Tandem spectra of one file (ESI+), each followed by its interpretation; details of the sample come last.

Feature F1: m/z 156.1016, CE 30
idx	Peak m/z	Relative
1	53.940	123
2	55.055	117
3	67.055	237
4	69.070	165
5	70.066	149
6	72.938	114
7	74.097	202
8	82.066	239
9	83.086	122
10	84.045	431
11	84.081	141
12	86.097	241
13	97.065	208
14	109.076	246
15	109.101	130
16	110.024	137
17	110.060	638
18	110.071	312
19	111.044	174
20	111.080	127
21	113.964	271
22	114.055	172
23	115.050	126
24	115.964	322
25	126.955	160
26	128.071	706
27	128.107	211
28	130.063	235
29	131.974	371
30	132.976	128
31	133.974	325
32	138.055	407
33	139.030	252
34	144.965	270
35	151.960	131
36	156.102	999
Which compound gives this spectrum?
The ion is C8H14NO2+. Confidence 0.97. tR 3.5 min.
Assigned peaks: 156.102 C8H14NO2+ precursor | 128.107 C7H14NO+ (loss of CO) | 128.071 C6H10NO2+ (loss of C2H4) | 114.055 C5H8NO2+ (loss of C3H6) | 111.080 C7H11O+ (loss of CH3NO) | 111.044 C6H7O2+ (loss of C2H7N) | 110.060 C6H8NO+ (loss of C2H6O) | 97.065 C6H9O+ (loss of C2H5NO) | 86.097 C5H12N+ (loss of C3H2O2) | 84.081 C5H10N+ (loss of C3H4O2) | 84.045 C4H6NO+ (loss of C4H8O) | 83.086 C6H11+ (loss of C2H3NO2) | 82.066 C5H8N+ (loss of C3H6O2) | 74.097 C4H12N+ (loss of C4H2O2) | 70.066 C4H8N+ (loss of C4H6O2) | 69.070 C5H9+ (loss of C3H5NO2) | 67.055 C5H7+ (loss of C3H7NO2) | 55.055 C4H7+ (loss of C4H7NO2)

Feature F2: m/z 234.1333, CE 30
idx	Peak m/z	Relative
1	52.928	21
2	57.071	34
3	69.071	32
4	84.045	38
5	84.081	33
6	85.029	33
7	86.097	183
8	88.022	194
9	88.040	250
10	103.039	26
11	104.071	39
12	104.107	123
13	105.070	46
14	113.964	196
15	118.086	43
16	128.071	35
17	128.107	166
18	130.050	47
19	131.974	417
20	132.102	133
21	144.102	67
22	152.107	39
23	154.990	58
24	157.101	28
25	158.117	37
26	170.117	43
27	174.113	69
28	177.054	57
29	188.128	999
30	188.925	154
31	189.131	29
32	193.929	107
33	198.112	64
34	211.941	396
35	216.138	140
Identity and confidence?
Ion C10H20NO5+, likely [M+H]+ of C10H19NO5; structure open. Likely class: Carboxylic acids and derivatives. Confidence 0.98. tR 3.0 min.
Assigned peaks: 188.128 C9H18NO3+ (loss of CH2O2) | 174.113 C8H16NO3+ (loss of C2H4O2) | 144.102 C7H14NO2+ (loss of C3H6O3) | 132.102 C6H14NO2+ (loss of C4H6O3) | 130.050 C5H8NO3+ (loss of C5H12O2) | 128.107 C7H14NO+ (loss of C3H6O4) | 118.086 C5H12NO2+ (loss of C5H8O3) | 105.070 C8H9+ (loss of C2H11NO5) | 104.107 C5H14NO+ (loss of C5H6O4) | 88.040 C3H6NO2+ (loss of C7H14O3) | 86.097 C5H12N+ (loss of C5H8O5)

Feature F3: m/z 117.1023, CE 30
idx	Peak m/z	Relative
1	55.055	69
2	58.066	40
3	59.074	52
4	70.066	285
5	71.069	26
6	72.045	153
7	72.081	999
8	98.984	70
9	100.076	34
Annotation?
The ion is C5H13N2O+. Confidence 1.00. tR 3.2 min.
Assigned peaks: 72.081 C4H10N+ (loss of CH3NO) | 72.045 C3H6NO+ (loss of C2H7N) | 70.066 C4H8N+ (loss of CH5NO) | 58.066 C3H8N+ (loss of C2H5NO) | 55.055 C4H7+ (loss of CH6N2O)

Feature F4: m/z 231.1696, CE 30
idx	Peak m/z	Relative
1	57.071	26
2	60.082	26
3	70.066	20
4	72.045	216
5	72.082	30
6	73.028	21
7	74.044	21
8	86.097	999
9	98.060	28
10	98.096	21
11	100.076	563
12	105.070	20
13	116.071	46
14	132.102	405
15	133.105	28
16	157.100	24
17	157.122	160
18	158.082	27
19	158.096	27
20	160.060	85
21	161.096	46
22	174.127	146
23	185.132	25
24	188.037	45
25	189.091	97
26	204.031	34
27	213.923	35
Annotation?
Ion C11H23N2O3+, likely [M+H]+ of C11H22N2O3; structure open. Likely class: Carboxylic acids and derivatives. Confidence 0.92. tR 3.1 min.
Structure candidates for C11H22N2O3 [M+H]+, most likely first: 2-(5-aminopentanoylamino)-4-methylpentanoic acid, CC(C)CC(NC(=O)CCCCN)C(=O)O 0.07 | 3-methyl-2-[4-(methylamino)butanoylamino]pentanoic acid, CCC(C)C(NC(=O)CCCNC)C(=O)O 0.06 | 4-methyl-2-[4-(methylamino)butanoylamino]pentanoic acid, CNCCCC(=O)NC(CC(C)C)C(=O)O 0.03 | none of these 0.84
Assigned peaks: 157.122 C9H17O2+ (loss of C2H6N2O) | 132.102 C6H14NO2+ (loss of C5H9NO) | 116.071 C5H10NO2+ (loss of C6H13NO) | 100.076 C5H10NO+ (loss of C6H13NO2) | 86.097 C5H12N+ (loss of C6H11NO3) | 72.045 C3H6NO+ (loss of C8H17NO2)

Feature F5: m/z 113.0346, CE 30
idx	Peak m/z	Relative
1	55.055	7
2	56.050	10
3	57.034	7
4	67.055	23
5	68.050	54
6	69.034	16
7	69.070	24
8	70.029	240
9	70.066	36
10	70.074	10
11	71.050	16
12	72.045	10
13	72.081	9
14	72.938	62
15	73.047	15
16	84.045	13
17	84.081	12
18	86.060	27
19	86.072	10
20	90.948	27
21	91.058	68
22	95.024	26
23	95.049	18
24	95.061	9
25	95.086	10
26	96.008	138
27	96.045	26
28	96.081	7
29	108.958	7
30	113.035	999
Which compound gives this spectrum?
Ion C4H5N2O2+, likely [M+H]+ of C4H4N2O2; structure open. Confidence 0.95. tR 4.1 min.
Structure candidates for C4H4N2O2 [M+H]+, most likely first: Uracil, O=c1cc[nH]c(=O)[nH]1 0.34 | none of these 0.66
Assigned peaks: 113.035 C4H5N2O2+ precursor | 96.008 C4H2NO2+ (loss of NH3) | 95.024 C4H3N2O+ (loss of H2O) | 70.029 C3H4NO+ (loss of HNCO)

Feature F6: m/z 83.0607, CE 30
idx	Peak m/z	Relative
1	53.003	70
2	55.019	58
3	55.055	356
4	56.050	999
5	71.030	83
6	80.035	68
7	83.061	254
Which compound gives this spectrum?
Ion C4H7N2+, likely [M+H]+ of C4H6N2; structure open. Confidence 0.95. tR 3.0 min.
Structure candidates for C4H6N2 [M+H]+, most likely first: Fomepizole, Cc1cn[nH]c1 0.48 | 4-methylimidazole, Cc1cnc[nH]1 0.06 | none of these 0.46
Assigned peaks: 83.061 C4H7N2+ precursor | 56.050 C3H6N+ (loss of HCN)

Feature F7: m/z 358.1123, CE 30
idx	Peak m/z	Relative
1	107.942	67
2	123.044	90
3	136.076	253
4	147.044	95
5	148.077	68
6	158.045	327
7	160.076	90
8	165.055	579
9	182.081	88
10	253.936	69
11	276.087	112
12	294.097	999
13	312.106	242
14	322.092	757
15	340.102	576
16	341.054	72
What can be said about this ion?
The ion is C15H20NO9+. Likely class: Carboxylic acids and derivatives. Confidence 1.00. tR 4.2 min.
Assigned peaks: 322.092 C15H16NO7+ (loss of 2 H2O) | 294.097 C14H16NO6+ (loss of CH2O2 + H2O) | 276.087 C14H14NO5+ (loss of CH6O4) | 182.081 C9H12NO3+ (loss of C6H8O6) | 165.055 C9H9O3+ (loss of C6H11NO6) | 160.076 C10H10NO+ (loss of C5H10O8) | 158.045 C6H8NO4+ | 148.077 C9H10NO+ | 147.044 C9H7O2+ | 136.076 C8H10NO+ | 123.044 C7H7O2+

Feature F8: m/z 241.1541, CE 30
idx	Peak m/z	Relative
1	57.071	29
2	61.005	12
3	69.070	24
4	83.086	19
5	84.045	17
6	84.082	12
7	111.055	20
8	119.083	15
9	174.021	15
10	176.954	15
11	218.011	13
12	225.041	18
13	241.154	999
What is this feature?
The ion is C12H21N2O3+. Confidence 0.92. tR 3.6 min.
Structure candidates for C12H20N2O3 [M+H]+, most likely first: Tetrabarbital, CCCC(CC)C1(CC)C(=O)NC(=O)NC1=O 0.36 | Hexethal, CCCCCCC1(CC)C(=O)N=C(O)NC1=O 0.12 | Diberal, CCC1(C(C)CC(C)C)C(=O)NC(=O)NC1=O 0.06 | none of these 0.46
Assigned peaks: 241.154 C12H21N2O3+ precursor | 111.055 C5H7N2O+ (loss of C7H14O2) | 84.045 C4H6NO+ (loss of C8H15NO2) | 83.086 C6H11+ (loss of C6H10N2O3) | 69.070 C5H9+ (loss of C7H12N2O3) | 57.071 C4H9+ (loss of C8H12N2O3)

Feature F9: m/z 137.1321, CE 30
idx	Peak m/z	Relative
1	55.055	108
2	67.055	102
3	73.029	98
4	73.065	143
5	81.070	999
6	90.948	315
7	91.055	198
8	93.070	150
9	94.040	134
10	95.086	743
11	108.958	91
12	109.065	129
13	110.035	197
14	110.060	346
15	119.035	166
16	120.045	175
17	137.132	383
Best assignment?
The ion is C10H17+. Confidence 1.00. tR 4.3 min.
Assigned peaks: 137.132 C10H17+ precursor | 95.086 C7H11+ (loss of C3H6) | 93.070 C7H9+ (loss of C3H8) | 81.070 C6H9+ (loss of C4H8) | 67.055 C5H7+ (loss of C5H10) | 55.055 C4H7+ (loss of C6H10)

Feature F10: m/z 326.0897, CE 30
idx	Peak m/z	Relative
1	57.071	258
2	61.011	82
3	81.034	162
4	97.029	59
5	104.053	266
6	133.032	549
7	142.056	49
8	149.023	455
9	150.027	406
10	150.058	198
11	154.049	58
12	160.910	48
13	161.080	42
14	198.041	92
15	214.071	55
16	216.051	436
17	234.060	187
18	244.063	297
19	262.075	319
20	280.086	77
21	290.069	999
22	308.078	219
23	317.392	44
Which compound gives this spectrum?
Ion C11H20NO8S+, likely [M+H]+ of C11H19NO8S; structure open. Likely class: Carboxylic acids and derivatives. Confidence 0.99. tR 3.3 min.
Assigned peaks: 290.069 C11H16NO6S+ (loss of 2 H2O) | 280.086 C10H18NO6S+ (loss of CH2O2) | 262.075 C10H16NO5S+ (loss of CH2O2 + H2O) | 244.063 C10H14NO4S+ (loss of CH6O4) | 216.051 C8H10NO6+ (loss of C3H10O2S) | 214.071 C9H12NO5+ (loss of C2H8O3S) | 198.041 C8H8NO5+ (loss of C3H12O3S) | 154.049 C7H8NO3+ (loss of C4H12O5S) | 150.058 C5H12NO2S+ (loss of C6H8O6) | 149.023 C8H5O3+ (loss of C3H15NO5S) | 133.032 C5H9O2S+ (loss of C6H11NO6) | 104.053 C4H10NS+ | 97.029 C5H5O2+ | 81.034 C5H5O+ | 61.011 C2H5S+ | 57.071 C4H9+

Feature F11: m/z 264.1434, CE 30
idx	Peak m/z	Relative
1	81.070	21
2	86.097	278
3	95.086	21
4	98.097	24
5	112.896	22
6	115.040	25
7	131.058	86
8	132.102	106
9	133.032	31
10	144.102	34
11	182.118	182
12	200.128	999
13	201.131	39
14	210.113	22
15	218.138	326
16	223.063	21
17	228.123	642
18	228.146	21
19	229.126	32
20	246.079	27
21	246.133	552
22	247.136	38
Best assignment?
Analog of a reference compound (CC(C)(C)C(N)C(=O)OCC(=O)C(O)C(O)C(O)CO); mass difference -30.0106, -CH2O. Likely C11H21NO6, observed as [M+H]+. The link is tentative. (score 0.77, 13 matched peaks). tR 3.1 min.
Assigned peaks: 246.133 C11H20NO5+ (loss of H2O) | 228.123 C11H18NO4+ (loss of 2 H2O) | 218.138 C10H20NO4+ (loss of CH2O2) | 210.113 C11H16NO3+ (loss of 3 H2O) | 200.128 C10H18NO3+ (loss of CH2O2 + H2O) | 182.118 C10H16NO2+ (loss of CH6O4) | 144.102 C7H14NO2+ (loss of C4H8O4) | 132.102 C6H14NO2+ (loss of C5H8O4) | 98.097 C6H12N+ (loss of C5H10O6) | 86.097 C5H12N+ (loss of C6H10O6)

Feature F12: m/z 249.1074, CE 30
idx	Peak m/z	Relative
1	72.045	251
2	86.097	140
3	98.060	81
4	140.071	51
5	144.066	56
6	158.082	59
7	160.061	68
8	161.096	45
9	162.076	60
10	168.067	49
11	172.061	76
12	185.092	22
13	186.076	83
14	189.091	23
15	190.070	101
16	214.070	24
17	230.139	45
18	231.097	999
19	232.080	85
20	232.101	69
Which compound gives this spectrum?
Ion C9H17N2O6+, likely [M+H]+ of C9H16N2O6; structure open. Confidence 0.85. tR 3.2 min.
Assigned peaks: 231.097 C9H15N2O5+ (loss of H2O) | 190.070 C7H12NO5+ (loss of C2H5NO) | 186.076 C8H12NO4+ (loss of CH5NO2) | 172.061 C7H10NO4+ (loss of C2H7NO2) | 168.067 C8H10NO3+ (loss of CH7NO3) | 162.076 C6H12NO4+ (loss of C3H5NO2) | 160.061 C6H10NO4+ (loss of C3H7NO2) | 158.082 C7H12NO3+ (loss of C2H5NO3) | 144.066 C6H10NO3+ (loss of C3H7NO3) | 140.071 C7H10NO2+ (loss of C2H7NO4) | 98.060 C5H8NO+ (loss of C4H9NO5) | 86.097 C5H12N+ (loss of C4H5NO6) | 72.045 C3H6NO+ (loss of C6H11NO5)

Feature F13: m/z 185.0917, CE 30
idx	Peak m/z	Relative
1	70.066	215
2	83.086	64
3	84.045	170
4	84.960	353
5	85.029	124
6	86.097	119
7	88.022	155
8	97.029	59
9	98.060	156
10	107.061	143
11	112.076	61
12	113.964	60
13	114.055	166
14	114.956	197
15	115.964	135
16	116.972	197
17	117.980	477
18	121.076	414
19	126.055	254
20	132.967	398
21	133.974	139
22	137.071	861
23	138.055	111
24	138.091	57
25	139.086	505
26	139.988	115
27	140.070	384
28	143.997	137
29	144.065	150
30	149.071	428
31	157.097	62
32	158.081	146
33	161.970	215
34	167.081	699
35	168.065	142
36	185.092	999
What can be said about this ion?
The ion is C8H13N2O3+. Confidence 0.99. tR 3.2 min.
Assigned peaks: 185.092 C8H13N2O3+ precursor | 168.065 C8H10NO3+ (loss of NH3) | 167.081 C8H11N2O2+ (loss of H2O) | 158.081 C7H12NO3+ (loss of HCN) | 157.097 C7H13N2O2+ (loss of CO) | 149.071 C8H9N2O+ (loss of 2 H2O) | 144.065 C6H10NO3+ (loss of C2H3N) | 140.070 C7H10NO2+ (loss of CH3NO) | 139.086 C7H11N2O+ (loss of CH2O2) | 138.055 C7H8NO2+ (loss of CH5NO) | 137.071 C7H9N2O+ (loss of CH4O2) | 126.055 C6H8NO2+ (loss of C2H5NO) | 121.076 C7H9N2+ (loss of CH2O2 + H2O) | 114.055 C5H8NO2+ (loss of C3H5NO) | 112.076 C6H10NO+ (loss of C2H3NO2) | 107.061 C6H7N2+ (loss of C2H6O3) | 98.060 C5H8NO+ (loss of C3H5NO2) | 97.029 C5H5O2+ (loss of C3H8N2O) | 86.097 C5H12N+ (loss of C3HNO3) | 85.029 C4H5O2+ (loss of C4H8N2O) | 84.045 C4H6NO+ (loss of C4H7NO2) | 83.086 C6H11+ (loss of C2H2N2O3) | 70.066 C4H8N+ (loss of C4H5NO3)

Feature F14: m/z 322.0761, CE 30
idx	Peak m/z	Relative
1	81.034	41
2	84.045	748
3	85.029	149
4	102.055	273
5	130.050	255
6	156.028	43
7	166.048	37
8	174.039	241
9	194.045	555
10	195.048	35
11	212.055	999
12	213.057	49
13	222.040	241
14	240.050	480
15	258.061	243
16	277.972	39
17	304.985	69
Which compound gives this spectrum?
The ion is C11H16NO10+. Likely class: Carboxylic acids and derivatives. Confidence 1.00. tR 3.7 min.
Assigned peaks: 258.061 C10H12NO7+ (loss of CH2O2 + H2O) | 240.050 C10H10NO6+ (loss of CH6O4) | 222.040 C10H8NO5+ (loss of CH8O5) | 212.055 C9H10NO5+ (loss of C2H6O5) | 194.045 C9H8NO4+ (loss of C2H8O6) | 174.039 C6H8NO5+ (loss of C5H8O5) | 130.050 C5H8NO3+ (loss of C6H8O7) | 102.055 C4H8NO2+ | 85.029 C4H5O2+ | 84.045 C4H6NO+ | 81.034 C5H5O+

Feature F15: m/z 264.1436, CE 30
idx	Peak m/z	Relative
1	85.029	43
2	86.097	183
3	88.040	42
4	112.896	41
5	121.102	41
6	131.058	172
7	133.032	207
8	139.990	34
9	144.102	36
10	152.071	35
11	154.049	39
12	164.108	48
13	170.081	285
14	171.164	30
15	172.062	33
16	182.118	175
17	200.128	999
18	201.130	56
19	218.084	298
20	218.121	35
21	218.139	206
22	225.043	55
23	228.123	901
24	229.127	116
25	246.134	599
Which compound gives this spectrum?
Ion C11H22NO6+, likely [M+H]+ of C11H21NO6; structure open. Likely class: Carboxylic acids and derivatives. Confidence 0.96. tR 4.2 min.
Structure candidates for C11H21NO6 [M+H]+, most likely first: CC(C)CC(NCC(=O)C(O)C(O)CO)C(=O)O 0.18 | none of these 0.82
Assigned peaks: 246.134 C11H20NO5+ (loss of H2O) | 228.123 C11H18NO4+ (loss of 2 H2O) | 218.139 C10H20NO4+ (loss of CH2O2) | 200.128 C10H18NO3+ (loss of CH2O2 + H2O) | 182.118 C10H16NO2+ (loss of CH6O4) | 170.081 C8H12NO3+ (loss of C3H10O3) | 164.108 C10H14NO+ (loss of CH8O5) | 121.102 C9H13+ (loss of C2H9NO6) | 88.040 C3H6NO2+ (loss of C8H16O4) | 86.097 C5H12N+ (loss of C6H10O6) | 85.029 C4H5O2+ (loss of C7H17NO4)

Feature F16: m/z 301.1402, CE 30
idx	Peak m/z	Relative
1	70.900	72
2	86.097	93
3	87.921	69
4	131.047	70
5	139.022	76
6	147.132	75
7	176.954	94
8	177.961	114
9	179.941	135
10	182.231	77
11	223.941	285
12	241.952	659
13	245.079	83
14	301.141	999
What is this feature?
Unassigned. tR 3.8 min.

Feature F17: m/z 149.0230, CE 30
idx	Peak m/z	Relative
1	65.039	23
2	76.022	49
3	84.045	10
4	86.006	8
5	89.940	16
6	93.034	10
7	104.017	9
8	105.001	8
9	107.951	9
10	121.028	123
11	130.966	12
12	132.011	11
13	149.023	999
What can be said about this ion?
The ion is C8H5O3+. Confidence 1.00. tR 3.7 min.
Assigned peaks: 149.023 C8H5O3+ precursor | 121.028 C7H5O2+ (loss of CO) | 93.034 C6H5O+ (loss of C2O2) | 65.039 C5H5+ (loss of C3O3)

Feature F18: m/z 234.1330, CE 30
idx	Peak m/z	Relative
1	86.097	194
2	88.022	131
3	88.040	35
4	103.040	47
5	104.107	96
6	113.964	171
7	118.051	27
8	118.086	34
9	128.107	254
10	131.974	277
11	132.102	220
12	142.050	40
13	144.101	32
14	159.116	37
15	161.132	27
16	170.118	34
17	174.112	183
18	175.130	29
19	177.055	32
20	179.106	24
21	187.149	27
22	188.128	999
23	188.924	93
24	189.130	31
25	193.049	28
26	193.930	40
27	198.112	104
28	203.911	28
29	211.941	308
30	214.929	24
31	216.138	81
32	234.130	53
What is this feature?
Ion C10H20NO5+, likely [M+H]+ of C10H19NO5; structure open. Likely class: Carboxylic acids and derivatives. Confidence 0.99. tR 3.4 min.
Assigned peaks: 188.128 C9H18NO3+ (loss of CH2O2) | 174.112 C8H16NO3+ (loss of C2H4O2) | 132.102 C6H14NO2+ (loss of C4H6O3) | 128.107 C7H14NO+ (loss of C3H6O4) | 104.107 C5H14NO+ (loss of C5H6O4) | 103.040 C4H7O3+ (loss of C6H13NO2) | 86.097 C5H12N+ (loss of C5H8O5)

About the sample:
Organism or sample type: Mus musculus
MS platform: Thermo Q Exactive Orbitrap
Method: positive mode
Strain: C57BL/6
Time: day 21 after surgery
Treatment: unilateral ischemia-reperfusion (UIR)
Material: kidney
Sample metadata: surgery: UIR
Study: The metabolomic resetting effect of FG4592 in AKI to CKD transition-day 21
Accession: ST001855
